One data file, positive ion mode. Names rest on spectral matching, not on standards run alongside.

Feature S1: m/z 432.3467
(414.3350,100) "C27H44NO2+ loss of H2O"; (415.3384,31); (385.1128,10); (412.2161,10); (348.0935,9); (387.2188,9); (327.1651,8); (391.2415,8); (189.1268,8) "C13H17O+"; (275.0884,8); (298.1470,8); (371.7249,8); (109.0984,7); (237.1516,7); (281.0792,7); (414.2548,7); (100.0385,7) "C4H6NO2+"; (181.0445,7); (326.1163,7); (344.1516,7); (356.0427,7); (432.3475,7) "C27H46NO3+ (precursor)"; (170.0988,7); (325.0784,7); (197.1151,7); (278.0193,7); (372.1450,7); (113.0537,6); (146.0273,6); (153.0547,6) "C8H9O3+"; (179.1237,6); (184.1187,6); (219.0211,6); (178.0794,6); (300.1231,6); (317.2476,6)
Call: Ion formula C27H46NO3+; adduct and structure open. Elutes at 3.9 min.

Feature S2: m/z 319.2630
(113.0587,100) "C6H9O2+"; (319.2630,48) "C21H35O2+ (precursor)"; (87.0429,26) "C4H7O2+"; (223.1687,20) "C14H23O2+ loss of C7H12"; (95.0482,16) "C6H7O+"; (121.0998,12) "C9H13+"; (95.0843,12) "C7H11+"; (81.0682,11); (183.1389,10); (245.2255,10) "C18H29+ loss of C3H6O2"; (301.2513,10) "C21H33O+ loss of H2O"; (133.1003,8) "C10H13+"; (135.1151,8) "C10H15+"; (105.0683,8) "C8H9+"; (107.0829,7); (139.0748,7) "C8H11O2+"; (114.0620,7); (147.1164,7) "C11H15+"; (109.0999,6) "C8H13+"; (163.1485,6); (149.1308,6) "C11H17+"; (93.0695,6) "C7H9+"; (119.0841,6) "C9H11+"; (219.2098,6) "C16H27+"; (161.1321,6) "C12H17+"; (145.1000,5) "C11H13+"; (197.1529,4) "C12H21O2+"; (79.0531,4) "C6H7+"; (243.2095,4) "C18H27+ loss of C3H8O2"; (83.0839,4); (123.1180,4); (81.0338,4); (171.1168,4); (153.0894,3); (209.1541,3); (137.1298,3)
Call: Ion formula C21H35O2+; adduct and structure open. Elutes at 6.5 min.

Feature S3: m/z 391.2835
(373.2717,100) "C24H37O3+ loss of H2O"; (355.2613,69) "C24H35O2+ loss of 2 H2O"; (327.2666,59) "C23H35O+ loss of CH2O2 + H2O"; (309.2579,31); (337.2512,29) "C24H33O+ loss of 3 H2O"; (391.2841,27) "C24H39O4+ (precursor)"; (374.2800,24); (215.1781,20) "C16H23+"; (356.2679,18) "C24H36O2+•"; (161.1318,16) "C12H17+"; (147.1149,16); (121.1017,15); (145.0975,12); (159.1182,11); (328.2750,11) "C23H36O+•"; (175.1487,10); (187.1434,9); (199.1475,9) "C15H19+"; (259.1720,8); (163.1481,8) "C12H19+"; (119.0833,7); (310.2561,7); (173.1282,7); (247.1709,6); (133.1033,6); (201.1595,5); (245.1554,5); (237.1587,5); (233.1540,5); (213.1629,5) "C16H21+"; (197.1319,5); (219.1308,5); (109.0986,5); (211.1451,4); (131.0858,4) "C10H11+"; (255.2090,4)
Call: Formula C24H38O4, ion [M+H]+. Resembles 12-Ketolithocholic acid (CC(CCC(=O)O)C1CCC2C3CCC4CC(O)CCC4(C)C3CC(=O)C12C) but not peak for peak; possibly an isomer. Elutes at 4.7 min.

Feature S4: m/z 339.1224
(339.1223,100) "C20H19O5+ (precursor)"; (255.1011,71) "C16H15O3+ loss of C4H4O2"; (147.0432,66) "C9H7O2+ coumaroyl acylium"; (177.0536,58) "C10H9O3+ feruloyl acylium"; (337.1042,45); (145.0278,18) "C9H5O2+"; (223.0739,14) "C15H11O2+"; (256.1038,10); (245.0806,8); (131.0485,8) "C9H7O+"; (119.0480,7) "C8H7O+ (piece *C=Cc1ccc(O)cc1)"; (189.0545,6) "C11H9O3+"; (151.0755,6) "C9H11O2+"; (219.0649,6); (151.0380,5) "C8H7O3+"; (178.0578,5); (175.0744,5) "C11H11O2+"; (148.0475,5); (149.0583,4) "C9H9O2+"; (121.0641,4) "C8H9O+ (piece *C=Cc1ccc(O)cc1)"; (195.0791,4) "C14H11O+"; (161.0585,4) "C10H9O2+ (piece *CC(=O)C=Cc1ccc(O)cc1)"; (269.1163,3) "C17H17O3+ loss of C3H2O2"; (137.0579,3); (224.0813,3); (229.0878,2); (117.0322,2); (146.0318,2); (215.0681,2) "C13H11O3+ (piece *C=CC(=O)CC(=O)C=Cc1ccc(O)cc1)"; (136.0518,1)
Call: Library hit: Demethoxycurcumin; C20H18O5; [M+H]+; C(=CC(=O)CC(=O)C=Cc1ccc(O)c(OC)c1)c1ccc(O)cc1. Elutes at 4.8 min.

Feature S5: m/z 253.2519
(253.2522,100) "C17H33O+ (precursor)"; (141.1263,66) "C9H17O+"; (235.2401,15) "C17H31+ loss of H2O"; (109.0993,13); (123.1153,12) "C9H15+"; (81.0683,8); (95.0851,7) "C7H11+"; (97.0996,7) "C7H13+"; (137.1318,5) "C10H17+"; (169.1589,5); (111.1161,4) "C8H15+"; (83.0837,4); (151.1427,3); (82.0725,3); (125.1312,3); (142.1320,2); (236.2456,2); (153.1646,2); (183.1733,2); (124.1181,2); (85.0677,2); (193.1987,2); (165.1599,1)
Call: Ion formula C17H33O+; adduct and structure open. May be an in-source fragment. Elutes at 6.6 min.

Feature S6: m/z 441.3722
(441.3716,100) "C30H49O2+ (precursor)"; (423.3602,51) "C30H47O+ loss of H2O"; (203.1784,28) "C15H23+"; (221.1904,22); (163.1478,20) "C12H19+"; (424.3658,18); (233.1891,16) "C16H25O+"; (135.1157,13) "C10H15+"; (217.1940,13) "C16H25+"; (161.1323,13) "C12H17+"; (247.2043,12) "C17H27O+"; (207.1728,12) "C14H23O+"; (201.1631,12) "C15H21+"; (95.0832,11); (215.1780,11) "C16H23+"; (195.1755,10); (229.1945,10) "C17H25+"; (189.1628,10) "C14H21+"; (219.1706,10); (175.1466,10) "C13H19+"; (177.1627,9) "C13H21+"; (149.1318,9) "C11H17+"; (133.0990,8); (147.1154,8) "C11H15+"; (109.1000,8) "C8H13+"; (111.0805,8) "C7H11O+"; (121.1006,7) "C9H13+"; (193.1591,7); (173.1327,7); (119.0834,6); (187.1491,6); (227.1819,5); (123.1173,5); (405.3505,5) "C30H45+ loss of 2 H2O"; (159.1167,5) "C12H15+"; (422.3574,4)
Call: Ion formula C30H49O2+; adduct and structure open. Likely class: Prenol lipids. Elutes at 6.5 min.

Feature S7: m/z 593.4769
(279.2311,100) "C18H31O2+"; (297.2426,42); (89.0576,23); (280.2358,20); (177.1108,20); (584.3629,15); (133.0843,15); (295.2214,11); (575.4646,11) "C36H63O5+ loss of H2O"; (221.1363,10); (319.2254,10) "C20H31O3+"; (85.1003,9) "C6H13+"; (155.1013,9); (121.0659,9); (261.2233,8); (247.2038,8) "C17H27O+"; (298.2475,8); (591.3945,8); (166.0905,7); (590.3997,7); (144.0779,7); (123.1174,7); (254.1426,7); (95.0862,7); (137.1321,6) "C10H17+"; (199.1246,5); (591.2099,5); (165.0875,5); (175.0989,5); (96.0885,5); (591.3394,5); (135.0810,5); (142.0865,5); (301.1400,5); (575.4290,5); (109.0998,4) "C8H13+"
Call: Ion formula C36H65O6+; adduct and structure open. Elutes at 6.3 min.

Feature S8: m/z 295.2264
(179.1426,100) "C12H19O+"; (277.2155,90) "C18H29O2+ loss of H2O"; (135.1163,24) "C10H15+"; (99.0790,22) "C6H11O+"; (278.2197,21); (121.1000,14) "C9H13+"; (180.1450,13); (93.0689,12) "C7H9+"; (95.0847,9) "C7H11+"; (161.1304,9); (133.0993,9); (151.1108,9) "C10H15O+"; (79.0527,8); (81.0685,8); (295.2257,7) "C18H31O3+ (precursor)"; (149.1321,7) "C11H17+"; (109.1002,6) "C8H13+"; (107.0851,5) "C8H11+"; (259.2069,5); (119.0840,5) "C9H11+"; (235.1694,4); (221.1537,4); (163.1097,4); (137.0952,4) "C9H13O+"; (167.1075,3); (91.0517,3); (141.0898,3) "C8H13O2+"; (97.0627,3); (136.1181,3); (83.0849,3); (147.1153,3) "C11H15+"; (153.1261,3) "C10H17O+"; (105.0673,3); (195.1398,3); (189.1261,2); (83.0469,2)
Call: Lipid FA 18:3;O (C18H30O3, [M+H]+), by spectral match. Elutes at 6.0 min.

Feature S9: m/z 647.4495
(335.2183,100) "C18H32NaO4+"; (337.1038,73); (336.2260,18); (337.2302,7); (338.1098,7); (149.0618,4); (333.2102,4); (331.1833,3); (339.2513,3); (645.4030,2)
Call: Ion formula C36H64NaO8+; adduct and structure open. Elutes at 5.2 min.

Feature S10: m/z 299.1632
(107.0483,100) "C7H7O+"; (95.0835,13); (124.0452,11); (281.1564,11); (299.1671,11); (133.0622,10); (181.0876,10); (189.0664,10); (108.0558,9); (283.1924,9); (291.1229,9); (121.0971,8); (256.9637,8); (267.0569,8); (286.1692,8); (297.1303,7); (93.0671,7); (203.1059,7) "C13H15O2+ loss of C6H8O"; (253.9903,7); (254.1573,7); (85.0282,6) "C4H5O2+"; (217.0753,6); (225.0388,6); (85.0642,6) "C5H9O+"; (156.0428,6); (199.1536,6); (209.0033,6); (231.1075,6); (107.0194,6); (134.0709,6); (261.0219,6); (147.0835,6); (249.1891,6); (127.1114,5) "C8H15O+"; (133.0999,5) "C10H13+"; (148.0808,5)
Call: Ion formula C19H23O3+; adduct and structure open. Elutes at 4.5 min.

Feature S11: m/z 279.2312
(279.2311,100) "C18H31O2+ (precursor)"; (153.1269,49) "C10H17O+"; (261.2204,19) "C18H29O+ loss of H2O"; (233.2231,18); (95.0832,17); (107.0842,16) "C8H11+"; (81.0690,14) "C6H9+"; (251.2334,14); (183.1371,12) "C11H19O2+ loss of C7H12"; (121.1010,11) "C9H13+"; (79.0534,10) "C6H7+"; (109.0987,8); (123.1153,8) "C9H15+"; (135.1150,8); (83.0482,8) "C5H7O+"; (147.1182,7); (137.1314,7) "C10H17+"; (131.0851,7) "C10H11+"; (149.1331,6); (151.1493,6); (85.0992,6); (165.1607,6); (83.0837,6); (181.1549,5); (173.1337,5); (243.2090,5) "C18H27+ loss of 2 H2O"; (93.0685,5) "C7H9+"; (262.2205,5); (99.0804,5) "C6H11O+"; (96.0875,5); (137.0885,5); (177.1252,5); (195.1360,4) "C12H19O2+ loss of C6H12"; (94.0731,4); (163.1147,4); (109.0647,4) "C7H9O+"
Call: Ion formula C18H31O2+; adduct and structure open. Elutes at 6.3 min.

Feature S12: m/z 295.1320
(295.1327,100) "C19H19O3+ (precursor)"; (121.0634,68) "C8H9O+"; (149.0585,61) "C9H9O2+"; (147.0790,43) "C10H11O+"; (107.0466,16); (150.0628,6); (293.2115,6); (148.0822,5); (277.2173,5); (122.0677,5); (108.0508,3); (188.0835,3); (109.1003,2); (171.0801,2); (187.0739,2); (147.0408,2); (93.0679,2); (173.0585,2); (254.8784,2); (293.1739,2); (95.0477,2); (109.0477,2); (193.1186,1); (293.1281,1); (107.0855,1); (133.0630,1)
Call: Ion formula C19H19O3+; adduct and structure open. Elutes at 4.3 min.

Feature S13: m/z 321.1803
(321.1806,100) "C17H25N2O4+ (precursor)"; (168.1012,93) "C9H14NO2+"; (303.1703,89); (178.0855,49) "C10H12NO2+"; (196.0965,44) "C10H14NO3+"; (150.0904,39) "C9H12NO+"; (293.1850,36) "C16H25N2O3+ loss of CO"; (126.0897,28) "C7H12NO+"; (275.1744,26) "C16H23N2O2+ loss of CH2O2"; (136.0747,24) "C8H10NO+"; (108.0801,19) "C7H10N+"; (304.1721,18); (83.0851,12) "C6H11+"; (169.1042,9); (261.1614,9); (179.0875,7); (233.1644,6) "C14H21N2O+ loss of C3H4O3"; (276.1784,5); (151.0945,5); (197.0990,5); (285.1578,2); (294.1878,2)
Call: Ion C17H25N2O4+, likely [M+H]+ of C17H24N2O4; structure open. Elutes at 3.3 min.

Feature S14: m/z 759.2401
(369.1326,100) "C21H21O6+"; (391.1137,63); (177.0537,53) "C10H9O3+"; (370.1375,24); (285.1098,20) "C17H17O4+"; (572.1666,16) "C32H28O10+•"; (392.1184,16); (145.0282,11) "C9H5O2+"; (253.0841,9) "C16H13O3+"; (245.0812,9); (572.6742,9); (397.1155,8); (755.3152,7); (756.3163,7); (161.0609,6); (286.1124,6); (573.1700,5); (409.1187,5); (151.0715,4); (175.0753,4); (461.1097,4); (225.0894,3); (217.0860,3); (393.1223,3); (695.2891,3); (366.1390,3); (444.1006,3); (365.1325,2); (370.0995,2); (178.0580,2); (371.1384,2); (251.0230,2); (756.4114,2)
Call: Ion formula C42H40NaO12+; adduct and structure open. Elutes at 4.9 min.

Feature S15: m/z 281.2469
(141.1263,100) "C9H17O+"; (253.2512,38) "C17H33O+ loss of CO"; (81.0684,35) "C6H9+"; (97.1000,33) "C7H13+"; (83.0844,31) "C6H11+"; (281.2482,26) "C18H33O2+ (precursor)"; (123.1158,25) "C9H15+"; (95.0835,23); (109.1000,22) "C8H13+"; (245.2255,22) "C18H29+ loss of 2 H2O"; (263.2346,21) "C18H31O+ loss of H2O"; (107.0844,20) "C8H11+"; (111.1153,17) "C8H15+"; (142.1301,11); (133.0999,9) "C10H13+"; (165.1288,9); (147.1159,8) "C11H15+"; (79.0531,7) "C6H7+"; (254.2536,7); (235.2406,6) "C17H31+ loss of CH2O2"; (161.1326,6); (137.1313,6) "C10H17+"; (163.1475,5) "C12H19+"; (179.1781,5) "C13H23+"; (151.1117,5) "C10H15O+"; (125.1312,5) "C9H17+"; (264.2425,5); (105.0682,5); (124.1187,4); (119.0847,4) "C9H11+"; (175.1489,4); (135.1153,4) "C10H15+"; (169.1585,4) "C11H21O+"; (111.0777,4); (149.1306,4); (121.1012,4)
Call: Ion formula C18H33O2+; adduct and structure open. Elutes at 6.5 min.

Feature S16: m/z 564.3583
(564.3582,100) "C24H54NO13+ (precursor)"; (547.3312,58) "C24H51O13+ loss of NH3"; (89.0586,54) "C4H9O2+"; (133.0871,27); (548.3357,17); (337.1064,15); (177.1110,12) "C8H17O4+"; (365.1389,11); (549.3393,5); (87.0424,5); (90.0632,5); (267.1002,4) "C17H15O3+"; (221.1340,4); (249.1137,4); (338.1058,4); (248.1856,4); (256.9087,4); (351.1736,4); (251.1313,4); (418.1139,4); (561.1515,4); (181.0512,3); (285.0759,3); (534.0735,3); (500.6780,3); (506.1364,3); (548.2679,3); (203.0710,3); (399.2085,3); (480.1461,3); (547.2739,3); (221.0650,3) "C8H13O7+"; (293.1118,3); (384.1358,3); (179.1063,3) "C11H15O2+"; (432.6750,3)
Call: Ion formula C24H54NO13+; adduct and structure open. Likely class: Organooxygen compounds. Elutes at 2.7 min.

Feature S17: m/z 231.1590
(185.1524,100) "C11H21O2+ loss of CH2O2"; (167.1423,75) "C11H19O+ loss of CH2O2 + H2O"; (149.1314,21) "C11H17+ loss of CH6O4"; (231.1606,16); (83.0852,13) "C6H11+"; (186.1571,9); (213.1449,9); (125.0946,8) "C8H13O+"; (168.1433,7); (125.1273,6); (111.0810,5); (167.1090,4); (150.1302,4); (101.0951,4) "C6H13O+"; (209.0643,4); (129.0909,3); (93.0702,3); (95.0865,3); (123.1153,3); (105.0303,3); (187.1435,3); (222.1204,3); (87.0426,3); (107.0836,3); (165.8678,3); (79.0553,3); (127.0539,3); (195.1400,2); (99.0762,2); (143.1049,2); (145.0731,2); (160.0494,2); (109.1047,2)
Call: Ion C12H23O4+, likely [M+H]+ of C12H22O4; structure open. Elutes at 4.0 min.

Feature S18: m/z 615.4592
(319.2240,100) "C20H31O3+"; (320.2269,19); (89.0585,3); (321.2292,2); (133.0854,2)
Call: Ion formula C36H64NaO6+; adduct and structure open. Likely class: Fatty Acyls. Elutes at 6.2 min.

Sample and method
Sample origin: Homo sapiens
Instrument: maXis
Preparation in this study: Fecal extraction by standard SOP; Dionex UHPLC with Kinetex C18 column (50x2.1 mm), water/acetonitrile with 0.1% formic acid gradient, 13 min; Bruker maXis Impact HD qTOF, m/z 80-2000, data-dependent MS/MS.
Material: feces
Data set: Danone fermentation study
